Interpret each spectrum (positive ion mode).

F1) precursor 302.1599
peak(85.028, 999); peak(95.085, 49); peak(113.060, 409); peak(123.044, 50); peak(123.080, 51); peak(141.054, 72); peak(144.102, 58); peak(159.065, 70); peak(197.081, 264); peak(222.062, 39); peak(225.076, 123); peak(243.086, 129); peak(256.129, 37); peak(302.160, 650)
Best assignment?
acylcarnitine; CAR 7:2;O2; C14H23NO6; [M+H]+. Elutes at 39 s.
Peak formulas, by exact mass: 85.028 C4H5O2+; 95.085 C7H11+; 113.060 C6H9O2+; 123.044 C7H7O2+; 123.080 C8H11O+; 141.054 C7H9O3+; 144.102 C7H14NO2+; 159.065 C7H11O4+; 197.081 C10H13O4+; 225.076 C11H13O5+ (loss of C3H11NO); 243.086 C11H15O6+ (loss of C3H9N); 302.160 C14H24NO6+ (precursor)

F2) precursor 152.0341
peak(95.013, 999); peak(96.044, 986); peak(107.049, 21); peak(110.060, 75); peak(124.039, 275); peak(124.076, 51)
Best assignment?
Ion formula C7H6NO3+; adduct and structure open. Confidence 1.00. Elutes at 39 s.
Peak formulas, by exact mass: 95.013 C5H3O2+ (loss of C2H3NO); 96.044 C5H6NO+ (loss of C2O2); 124.039 C6H6NO2+ (loss of CO)

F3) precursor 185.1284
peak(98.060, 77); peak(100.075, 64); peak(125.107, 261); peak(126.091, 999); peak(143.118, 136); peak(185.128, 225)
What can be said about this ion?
Ion formula C9H17N2O2+; adduct and structure open. Class: Pyrrolidines. Confidence 1.00. Elutes at 41 s.
Peak formulas, by exact mass: 98.060 C5H8NO+ (loss of C4H9NO); 100.075 C5H10NO+ (loss of C4H7NO); 126.091 C7H12NO+ (loss of C2H5NO); 143.118 C7H15N2O+ (loss of C2H2O); 185.128 C9H17N2O2+ (precursor)

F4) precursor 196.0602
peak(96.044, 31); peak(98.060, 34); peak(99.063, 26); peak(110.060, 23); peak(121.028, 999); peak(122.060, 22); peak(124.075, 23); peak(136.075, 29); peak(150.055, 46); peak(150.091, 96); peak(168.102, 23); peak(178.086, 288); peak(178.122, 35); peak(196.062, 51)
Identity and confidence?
Ion formula C9H10NO4+; adduct and structure open. Confidence 0.96. Elutes at 41 s.
Peak formulas, by exact mass: 121.028 C7H5O2+ (loss of C2H5NO2); 150.055 C8H8NO2+ (loss of CH2O2); 196.062 C9H10NO4+ (precursor)

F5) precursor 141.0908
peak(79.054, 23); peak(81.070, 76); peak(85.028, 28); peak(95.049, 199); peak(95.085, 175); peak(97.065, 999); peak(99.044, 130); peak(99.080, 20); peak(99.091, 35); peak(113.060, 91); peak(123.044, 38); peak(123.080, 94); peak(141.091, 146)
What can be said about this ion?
Ion formula C8H13O2+; adduct and structure open. Confidence 1.00. Elutes at 41 s.
Peak formulas, by exact mass: 81.070 C6H9+ (loss of C2H4O2); 95.049 C6H7O+ (loss of C2H6O); 95.085 C7H11+ (loss of CH2O2); 97.065 C6H9O+ (loss of C2H4O); 99.044 C5H7O2+ (loss of C3H6); 113.060 C6H9O2+ (loss of C2H4); 123.080 C8H11O+ (loss of H2O); 141.091 C8H13O2+ (precursor)

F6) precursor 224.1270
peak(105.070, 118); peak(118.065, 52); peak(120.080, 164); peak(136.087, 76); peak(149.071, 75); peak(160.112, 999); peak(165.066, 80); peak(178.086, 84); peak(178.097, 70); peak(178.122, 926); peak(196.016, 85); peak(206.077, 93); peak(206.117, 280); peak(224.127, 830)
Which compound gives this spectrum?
Ion formula C12H18NO3+; adduct and structure open. Class: Carboxylic acids and derivatives. Confidence 1.00. Elutes at 41 s.
Peak formulas, by exact mass: 105.070 C8H9+; 118.065 C8H8N+; 120.080 C8H10N+; 160.112 C11H14N+ (loss of CH2O2 + H2O); 178.086 C10H12NO2+ (loss of C2H6O); 178.122 C11H16NO+ (loss of CH2O2); 206.117 C12H16NO2+ (loss of H2O); 224.127 C12H18NO3+ (precursor)

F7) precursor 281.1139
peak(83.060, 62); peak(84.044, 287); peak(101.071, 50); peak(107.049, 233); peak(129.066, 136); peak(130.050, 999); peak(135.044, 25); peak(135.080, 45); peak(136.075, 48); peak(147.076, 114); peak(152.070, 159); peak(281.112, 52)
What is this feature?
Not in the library, but it fragments like a known compound (NC(=O)CCC(NC(=O)CCc1ccccc1)C(=O)O) offset by +1.9793 = +O -CH2. Likely C13H16N2O5, observed as [M+H]+. Elutes at 42 s.
Peak formulas, by exact mass: 83.060 C4H7N2+; 84.044 C4H6NO+; 101.071 C4H9N2O+; 107.049 C7H7O+; 129.066 C5H9N2O2+; 130.050 C5H8NO3+; 135.044 C8H7O2+; 147.076 C5H11N2O3+; 152.070 C8H10NO2+; 281.112 C13H17N2O5+ (precursor)

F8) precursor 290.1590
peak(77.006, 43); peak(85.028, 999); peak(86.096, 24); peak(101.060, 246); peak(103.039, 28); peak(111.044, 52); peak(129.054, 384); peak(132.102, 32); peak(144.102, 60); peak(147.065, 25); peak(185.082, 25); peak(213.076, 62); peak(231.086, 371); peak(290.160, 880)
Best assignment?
[M+H]+ of CAR 6:1;O2, C13H23NO6 (rule-based lipid annotation). Elutes at 43 s.
Peak formulas, by exact mass: 85.028 C4H5O2+; 101.060 C5H9O2+; 111.044 C6H7O2+; 129.054 C6H9O3+; 144.102 C7H14NO2+; 213.076 C10H13O5+ (loss of C3H11NO); 231.086 C10H15O6+ (loss of C3H9N); 290.160 C13H24NO6+ (precursor)

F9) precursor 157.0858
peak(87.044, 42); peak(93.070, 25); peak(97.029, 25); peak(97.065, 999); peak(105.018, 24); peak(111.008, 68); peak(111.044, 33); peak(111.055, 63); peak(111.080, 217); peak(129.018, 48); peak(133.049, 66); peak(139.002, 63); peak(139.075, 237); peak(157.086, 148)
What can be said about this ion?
Ion formula C8H13O3+; adduct and structure open. Confidence 1.00. Elutes at 43 s.
Peak formulas, by exact mass: 87.044 C4H7O2+ (loss of C4H6O); 97.065 C6H9O+ (loss of C2H4O2); 111.080 C7H11O+ (loss of CH2O2); 139.075 C8H11O2+ (loss of H2O); 157.086 C8H13O3+ (precursor)

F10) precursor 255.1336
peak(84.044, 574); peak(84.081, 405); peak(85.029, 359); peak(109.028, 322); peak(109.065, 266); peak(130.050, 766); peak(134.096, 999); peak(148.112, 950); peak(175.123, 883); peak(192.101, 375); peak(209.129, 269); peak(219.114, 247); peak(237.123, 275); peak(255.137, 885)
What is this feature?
Level 4: C12H18N2O4 | [M+H]+. Elutes at 43 s.
Peak formulas, by exact mass: 84.044 C4H6NO+; 84.081 C5H10N+; 85.029 C4H5O2+; 109.028 C6H5O2+; 109.065 C7H9O+; 130.050 C5H8NO3+; 134.096 C9H12N+; 148.112 C10H14N+; 175.123 C11H15N2+ (loss of CH4O4); 192.101 C11H14NO2+ (loss of CH5NO2); 209.129 C11H17N2O2+ (loss of CH2O2); 219.114 C12H15N2O2+ (loss of 2 H2O); 237.123 C12H17N2O3+ (loss of H2O); 255.137 C12H19N2O4+ (precursor)

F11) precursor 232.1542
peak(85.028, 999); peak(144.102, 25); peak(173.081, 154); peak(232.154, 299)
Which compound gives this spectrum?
Ion formula C11H22NO4+; adduct and structure open. Confidence 1.00. Elutes at 44 s.
Peak formulas, by exact mass: 85.028 C4H5O2+; 173.081 C8H13O4+ (loss of C3H9N); 232.154 C11H22NO4+ (precursor)

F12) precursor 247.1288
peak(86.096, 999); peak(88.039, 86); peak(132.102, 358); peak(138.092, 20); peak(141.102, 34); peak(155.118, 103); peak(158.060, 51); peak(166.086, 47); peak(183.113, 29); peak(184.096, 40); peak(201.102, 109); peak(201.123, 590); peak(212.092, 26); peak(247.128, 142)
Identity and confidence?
Ion C10H19N2O5+, likely [M+H]+ of C10H18N2O5; structure open. Confidence 0.96. Elutes at 44 s.
Chance of each structure for C10H18N2O5 [M+H]+: beta-Aspartylleucine, CC(C)CC(NC(=O)CC(N)C(=O)O)C(=O)O (43%); Asp-Ile, CCC(C)C(NC(=O)C(N)CC(=O)O)C(=O)O (3%); something else (54%)
Peak formulas, by exact mass: 86.096 C5H12N+; 88.039 C3H6NO2+; 132.102 C6H14NO2+; 155.118 C8H15N2O+ (loss of C2H4O4); 158.060 C10H8NO+ (loss of H11NO4); 166.086 C9H12NO2+ (loss of CH7NO3); 184.096 C9H14NO3+ (loss of CH5NO2); 201.123 C9H17N2O3+ (loss of CH2O2); 247.128 C10H19N2O5+ (precursor)

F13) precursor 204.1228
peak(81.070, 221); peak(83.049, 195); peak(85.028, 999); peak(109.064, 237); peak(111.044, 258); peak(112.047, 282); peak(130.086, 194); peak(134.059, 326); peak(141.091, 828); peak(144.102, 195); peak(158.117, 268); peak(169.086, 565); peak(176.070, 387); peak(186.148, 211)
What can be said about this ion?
Ion formula C9H18NO4+; adduct and structure open. Confidence 0.99. Elutes at 46 s.
Peak formulas, by exact mass: 81.070 C6H9+; 83.049 C5H7O+; 85.028 C4H5O2+; 109.064 C7H9O+ (loss of C2H9NO3); 111.044 C6H7O2+ (loss of C3H11NO2); 141.091 C8H13O2+ (loss of CH5NO2); 158.117 C8H16NO2+ (loss of CH2O2); 169.086 C9H13O3+ (loss of H2O + NH3)

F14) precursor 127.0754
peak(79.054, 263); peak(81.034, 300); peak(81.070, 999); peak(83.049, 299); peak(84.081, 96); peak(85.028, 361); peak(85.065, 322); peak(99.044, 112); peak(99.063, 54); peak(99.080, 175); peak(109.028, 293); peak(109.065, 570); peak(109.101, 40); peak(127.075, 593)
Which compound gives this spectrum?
Ion formula C7H11O2+; adduct and structure open. Confidence 1.00. Elutes at 47 s.
Peak formulas, by exact mass: 79.054 C6H7+ (loss of CH4O2); 81.034 C5H5O+ (loss of C2H6O); 81.070 C6H9+ (loss of CH2O2); 83.049 C5H7O+ (loss of C2H4O); 85.028 C4H5O2+ (loss of C3H6); 85.065 C5H9O+ (loss of C2H2O); 99.044 C5H7O2+ (loss of C2H4); 99.080 C6H11O+ (loss of CO); 109.065 C7H9O+ (loss of H2O); 127.075 C7H11O2+ (precursor)

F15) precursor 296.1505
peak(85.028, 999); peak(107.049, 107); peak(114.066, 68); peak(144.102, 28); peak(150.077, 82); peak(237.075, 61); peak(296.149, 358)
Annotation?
Ion formula C15H22NO5+; adduct and structure open. Class: Fatty Acyls. Confidence 1.00. Elutes at 47 s.
Peak formulas, by exact mass: 85.028 C4H5O2+; 107.049 C7H7O+; 237.075 C12H13O5+ (loss of C3H9N); 296.149 C15H22NO5+ (precursor)

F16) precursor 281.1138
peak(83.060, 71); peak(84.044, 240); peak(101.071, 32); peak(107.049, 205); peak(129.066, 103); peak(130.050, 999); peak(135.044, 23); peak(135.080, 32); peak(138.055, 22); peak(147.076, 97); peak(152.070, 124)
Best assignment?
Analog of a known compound (NC(=O)CCC(NC(=O)CCc1ccccc1)C(=O)O); mass difference +1.9793, +O -CH2. That gives C13H16N2O5 ([M+H]+). Elutes at 48 s.
Peak formulas, by exact mass: 83.060 C4H7N2+; 84.044 C4H6NO+; 101.071 C4H9N2O+; 107.049 C7H7O+; 129.066 C5H9N2O2+; 130.050 C5H8NO3+; 135.044 C8H7O2+; 147.076 C5H11N2O3+; 152.070 C8H10NO2+

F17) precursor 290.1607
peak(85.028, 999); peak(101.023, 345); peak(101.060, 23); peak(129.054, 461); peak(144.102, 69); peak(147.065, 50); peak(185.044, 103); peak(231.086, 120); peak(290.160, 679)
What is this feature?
Fragments are those of a acylcarnitine. Mass fits CAR 6:1;O2, C13H23NO6, as [M+H]+. Elutes at 49 s.
Peak formulas, by exact mass: 85.028 C4H5O2+; 101.023 C4H5O3+; 129.054 C6H9O3+; 144.102 C7H14NO2+; 147.065 C6H11O4+; 231.086 C10H15O6+ (loss of C3H9N); 290.160 C13H24NO6+ (precursor)

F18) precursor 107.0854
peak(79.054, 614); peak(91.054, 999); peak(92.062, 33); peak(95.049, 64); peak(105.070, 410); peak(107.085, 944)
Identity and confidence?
Ion formula C8H11+; adduct and structure open. Confidence 1.00. Elutes at 49 s.
Chance of each structure for C8H12O [M+H-H2O]+: 2,5-dimethylcyclohexa-2,4-dien-1-ol, CC1=CC=C(C)C(O)C1 (7%); 1,5-dimethylcyclohexa-2,4-dien-1-ol, CC1=CC=CC(C)(O)C1 (6%); 1,4-dimethylcyclohexa-2,4-dien-1-ol, CC1=CCC(C)(O)C=C1 (5%); something else (82%)
Peak formulas, by exact mass: 79.054 C6H7+ (loss of C2H4); 91.054 C7H7+ (loss of CH4); 107.085 C8H11+ (precursor)

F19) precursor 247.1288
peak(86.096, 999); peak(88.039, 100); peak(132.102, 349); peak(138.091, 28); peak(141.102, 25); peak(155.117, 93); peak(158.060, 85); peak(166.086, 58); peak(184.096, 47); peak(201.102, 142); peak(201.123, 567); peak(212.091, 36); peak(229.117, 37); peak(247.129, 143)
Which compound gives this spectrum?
Ion C10H19N2O5+, likely [M+H]+ of C10H18N2O5; structure open. Confidence 0.95. Elutes at 50 s.
Chance of each structure for C10H18N2O5 [M+H]+: beta-Aspartylleucine, CC(C)CC(NC(=O)CC(N)C(=O)O)C(=O)O (43%); Asp-Ile, CCC(C)C(NC(=O)C(N)CC(=O)O)C(=O)O (3%); something else (54%)
Peak formulas, by exact mass: 86.096 C5H12N+; 88.039 C3H6NO2+; 132.102 C6H14NO2+; 155.117 C8H15N2O+ (loss of C2H4O4); 158.060 C10H8NO+ (loss of H11NO4); 166.086 C9H12NO2+ (loss of CH7NO3); 184.096 C9H14NO3+ (loss of CH5NO2); 201.123 C9H17N2O3+ (loss of CH2O2); 247.129 C10H19N2O5+ (precursor)

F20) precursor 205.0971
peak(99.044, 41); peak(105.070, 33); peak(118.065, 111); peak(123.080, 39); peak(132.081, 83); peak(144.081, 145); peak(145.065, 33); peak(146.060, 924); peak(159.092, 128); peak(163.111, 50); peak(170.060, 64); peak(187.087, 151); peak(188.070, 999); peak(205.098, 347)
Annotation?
[M+H]+, C11H12N2O2, NC(Cc1c[nH]c2ccccc12)C(=O)O, Tryptophan [level 2] Ambiguous: O=C(O)CNCc1c[nH]c2ccccc12 fits too. (Indoles and derivatives). Elutes at 51 s.
Peak formulas, by exact mass: 118.065 C8H8N+ (loss of C3H5NO2); 132.081 C9H10N+ (loss of C2H3NO2); 144.081 C10H10N+ (loss of CH3NO2); 146.060 C9H8NO+ (loss of C2H5NO); 159.092 C10H11N2+ (loss of CH2O2); 170.060 C11H8NO+ (loss of H2O + NH3); 188.070 C11H10NO2+ (loss of NH3); 205.098 C11H13N2O2+ (precursor)

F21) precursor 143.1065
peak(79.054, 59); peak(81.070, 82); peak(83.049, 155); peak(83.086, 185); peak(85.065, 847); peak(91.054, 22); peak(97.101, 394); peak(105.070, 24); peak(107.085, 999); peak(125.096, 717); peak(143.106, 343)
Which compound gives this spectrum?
Ion C8H15O2+, likely [M+H]+ of C8H14O2; structure open. Confidence 0.80. Elutes at 52 s.
Peak formulas, by exact mass: 79.054 C6H7+ (loss of C2H8O2); 81.070 C6H9+ (loss of C2H6O2); 83.049 C5H7O+ (loss of C3H8O); 83.086 C6H11+ (loss of C2H4O2); 85.065 C5H9O+ (loss of C3H6O); 97.101 C7H13+ (loss of CH2O2); 107.085 C8H11+ (loss of 2 H2O); 143.106 C8H15O2+ (precursor)

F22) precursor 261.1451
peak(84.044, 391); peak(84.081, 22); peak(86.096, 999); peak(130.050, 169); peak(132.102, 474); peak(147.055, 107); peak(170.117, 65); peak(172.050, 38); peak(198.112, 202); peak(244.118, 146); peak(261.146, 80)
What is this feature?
Level 2: gamma-Glutamylleucine | C11H20N2O5 | [M+H]+ | CC(C)CC(NC(=O)CCC(N)C(=O)O)C(=O)O Regioisomers cannot be ruled out by MS2. (Organic acids and derivatives / Carboxylic acids and derivatives). Elutes at 52 s.
Peak formulas, by exact mass: 84.044 C4H6NO+; 86.096 C5H12N+; 130.050 C5H8NO3+; 132.102 C6H14NO2+; 170.117 C9H16NO2+ (loss of C2H5NO3); 198.112 C10H16NO3+ (loss of CH5NO2); 244.118 C11H18NO5+ (loss of NH3); 261.146 C11H21N2O5+ (precursor)

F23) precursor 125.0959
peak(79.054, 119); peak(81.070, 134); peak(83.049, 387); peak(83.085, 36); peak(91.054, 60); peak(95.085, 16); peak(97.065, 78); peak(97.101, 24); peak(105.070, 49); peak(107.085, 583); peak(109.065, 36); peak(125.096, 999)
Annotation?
Ion formula C8H13O+; adduct and structure open. Class: Organooxygen compounds. Confidence 1.00. Elutes at 53 s.
Peak formulas, by exact mass: 79.054 C6H7+ (loss of C2H6O); 81.070 C6H9+ (loss of C2H4O); 83.049 C5H7O+ (loss of C3H6); 83.085 C6H11+ (loss of C2H2O); 91.054 C7H7+ (loss of CH6O); 97.065 C6H9O+ (loss of C2H4); 97.101 C7H13+ (loss of CO); 107.085 C8H11+ (loss of H2O); 109.065 C7H9O+ (loss of CH4)

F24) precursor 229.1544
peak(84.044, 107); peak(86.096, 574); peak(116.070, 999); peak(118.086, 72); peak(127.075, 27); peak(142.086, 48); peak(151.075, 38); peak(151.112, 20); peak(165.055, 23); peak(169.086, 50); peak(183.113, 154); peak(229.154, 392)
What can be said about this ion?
Ion C11H21N2O3+, likely [M+H]+ of C11H20N2O3; structure open. Class: Carboxylic acids and derivatives. Confidence 0.94. Elutes at 53 s.
Chance of each structure for C11H20N2O3 [M+H]+: Leucylproline, CC(C)CC(N)C(=O)N1CCCC1C(=O)O (7%); H-Ile-Pro-OH, CCC(C)C(N)C(=O)N1CCCC1C(=O)O (4%); something else (89%)
Peak formulas, by exact mass: 84.044 C4H6NO+; 86.096 C5H12N+; 116.070 C5H10NO2+; 118.086 C5H12NO2+; 142.086 C7H12NO2+ (loss of C4H9NO); 169.086 C9H13O3+ (loss of C2H8N2); 183.113 C9H15N2O2+ (loss of C2H6O); 229.154 C11H21N2O3+ (precursor)

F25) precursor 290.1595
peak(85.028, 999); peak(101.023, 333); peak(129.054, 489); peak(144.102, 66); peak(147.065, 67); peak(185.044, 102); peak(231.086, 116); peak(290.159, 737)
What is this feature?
acylcarnitine; CAR 6:1;O2; C13H23NO6; [M+H]+. Elutes at 54 s.
Peak formulas, by exact mass: 85.028 C4H5O2+; 101.023 C4H5O3+; 129.054 C6H9O3+; 144.102 C7H14NO2+; 147.065 C6H11O4+; 231.086 C10H15O6+ (loss of C3H9N); 290.159 C13H24NO6+ (precursor)

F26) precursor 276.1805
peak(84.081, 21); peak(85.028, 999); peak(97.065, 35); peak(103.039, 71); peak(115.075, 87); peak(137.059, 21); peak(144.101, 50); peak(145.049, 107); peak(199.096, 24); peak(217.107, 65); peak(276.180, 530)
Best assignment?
Lipid: CAR 6:0;O (C13H25NO5, [M+H]+). Elutes at 55 s.
Peak formulas, by exact mass: 85.028 C4H5O2+; 103.039 C4H7O3+; 115.075 C6H11O2+; 144.101 C7H14NO2+; 145.049 C6H9O4+; 217.107 C10H17O5+ (loss of C3H9N); 276.180 C13H26NO5+ (precursor)

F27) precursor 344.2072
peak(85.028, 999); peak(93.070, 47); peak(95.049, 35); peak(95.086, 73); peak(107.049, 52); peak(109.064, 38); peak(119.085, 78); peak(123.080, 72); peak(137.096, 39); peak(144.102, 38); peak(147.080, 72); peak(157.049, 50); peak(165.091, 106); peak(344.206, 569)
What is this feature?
Lipid: CAR 10:2;O2 (C17H29NO6, [M+H]+). Elutes at 57 s.
Peak formulas, by exact mass: 85.028 C4H5O2+; 93.070 C7H9+; 95.086 C7H11+; 107.049 C7H7O+; 119.085 C9H11+; 123.080 C8H11O+; 147.080 C10H11O+; 157.049 C7H9O4+; 165.091 C10H13O2+; 344.206 C17H30NO6+ (precursor)

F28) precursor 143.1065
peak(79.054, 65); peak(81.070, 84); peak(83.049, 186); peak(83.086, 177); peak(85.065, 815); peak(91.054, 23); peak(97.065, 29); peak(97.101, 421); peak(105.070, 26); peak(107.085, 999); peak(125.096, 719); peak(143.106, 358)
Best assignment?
Ion C8H15O2+, likely [M+H]+ of C8H14O2; structure open. Confidence 0.80. Elutes at 58 s.
Peak formulas, by exact mass: 79.054 C6H7+ (loss of C2H8O2); 81.070 C6H9+ (loss of C2H6O2); 83.049 C5H7O+ (loss of C3H8O); 83.086 C6H11+ (loss of C2H4O2); 85.065 C5H9O+ (loss of C3H6O); 97.101 C7H13+ (loss of CH2O2); 107.085 C8H11+ (loss of 2 H2O); 143.106 C8H15O2+ (precursor)

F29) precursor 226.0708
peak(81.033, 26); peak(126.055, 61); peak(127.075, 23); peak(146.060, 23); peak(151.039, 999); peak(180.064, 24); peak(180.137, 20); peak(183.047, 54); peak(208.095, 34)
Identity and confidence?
Ion formula C10H12NO5+; adduct and structure open. Class: Carboxylic acids and derivatives. Confidence 0.99. Elutes at 58 s.
Peak formulas, by exact mass: 126.055 C6H8NO2+; 151.039 C8H7O3+ (loss of C2H5NO2)

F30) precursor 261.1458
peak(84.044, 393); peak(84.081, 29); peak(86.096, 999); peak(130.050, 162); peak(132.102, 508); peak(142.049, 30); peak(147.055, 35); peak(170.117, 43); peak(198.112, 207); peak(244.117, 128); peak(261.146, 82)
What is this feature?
[M+H]+, C11H20N2O5, CC(C)CC(NC(=O)CCC(N)C(=O)O)C(=O)O, gamma-Glutamylleucine [level 2] Regioisomers cannot be ruled out by MS2. (Carboxylic acids and derivatives). Elutes at 59 s.
Peak formulas, by exact mass: 84.044 C4H6NO+; 86.096 C5H12N+; 130.050 C5H8NO3+; 132.102 C6H14NO2+; 142.049 C6H8NO3+; 170.117 C9H16NO2+ (loss of C2H5NO3); 198.112 C10H16NO3+ (loss of CH5NO2); 244.117 C11H18NO5+ (loss of NH3); 261.146 C11H21N2O5+ (precursor)

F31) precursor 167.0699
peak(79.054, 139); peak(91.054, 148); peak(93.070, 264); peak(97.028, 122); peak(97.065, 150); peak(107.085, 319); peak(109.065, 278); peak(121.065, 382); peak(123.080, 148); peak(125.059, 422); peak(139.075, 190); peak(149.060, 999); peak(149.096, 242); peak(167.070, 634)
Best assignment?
Ion C9H11O3+, likely [M+H]+ of C9H10O3; structure open. Confidence 0.81. Elutes at 59 s.
Peak formulas, by exact mass: 79.054 C6H7+ (loss of C3H4O3); 91.054 C7H7+ (loss of C2H4O3); 93.070 C7H9+ (loss of C2H2O3); 97.028 C5H5O2+ (loss of C4H6O); 97.065 C6H9O+ (loss of C3H2O2); 109.065 C7H9O+ (loss of C2H2O2); 121.065 C8H9O+ (loss of CH2O2); 123.080 C8H11O+ (loss of CO2); 125.059 C7H9O2+ (loss of C2H2O); 139.075 C8H11O2+ (loss of CO); 149.060 C9H9O2+ (loss of H2O); 167.070 C9H11O3+ (precursor)

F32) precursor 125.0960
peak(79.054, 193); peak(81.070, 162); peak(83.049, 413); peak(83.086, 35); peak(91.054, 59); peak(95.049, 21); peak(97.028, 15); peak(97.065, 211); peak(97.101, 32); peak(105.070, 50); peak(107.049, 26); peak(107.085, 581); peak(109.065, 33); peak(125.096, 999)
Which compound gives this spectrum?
Ion formula C8H13O+; adduct and structure open. Class: Organooxygen compounds. Confidence 1.00. Elutes at 59 s.
Peak formulas, by exact mass: 79.054 C6H7+ (loss of C2H6O); 81.070 C6H9+ (loss of C2H4O); 83.049 C5H7O+ (loss of C3H6); 83.086 C6H11+ (loss of C2H2O); 91.054 C7H7+ (loss of CH6O); 97.065 C6H9O+ (loss of C2H4); 97.101 C7H13+ (loss of CO); 107.085 C8H11+ (loss of H2O); 109.065 C7H9O+ (loss of CH4)

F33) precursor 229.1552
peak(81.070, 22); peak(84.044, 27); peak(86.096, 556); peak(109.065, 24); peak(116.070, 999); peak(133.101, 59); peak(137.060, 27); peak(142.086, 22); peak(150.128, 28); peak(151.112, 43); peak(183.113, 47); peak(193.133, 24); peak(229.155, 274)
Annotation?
Ion C11H21N2O3+, likely [M+H]+ of C11H20N2O3; structure open. Class: Carboxylic acids and derivatives. Confidence 0.97. Elutes at 59 s.
Chance of each structure for C11H20N2O3 [M+H]+: H-Ile-Pro-OH, CCC(C)C(N)C(=O)N1CCCC1C(=O)O (18%); Leucylproline, CC(C)CC(N)C(=O)N1CCCC1C(=O)O (14%); something else (68%)
Peak formulas, by exact mass: 86.096 C5H12N+; 116.070 C5H10NO2+; 133.101 C10H13+ (loss of CH8N2O3); 151.112 C10H15O+ (loss of CH6N2O2); 183.113 C9H15N2O2+ (loss of C2H6O); 229.155 C11H21N2O3+ (precursor)

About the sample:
Species named by the depositors: Homo sapiens
Instrument: Q Exactive
Setting: house
Material: surface swab
Extract: ethanol
Study: Homechem LCMS data
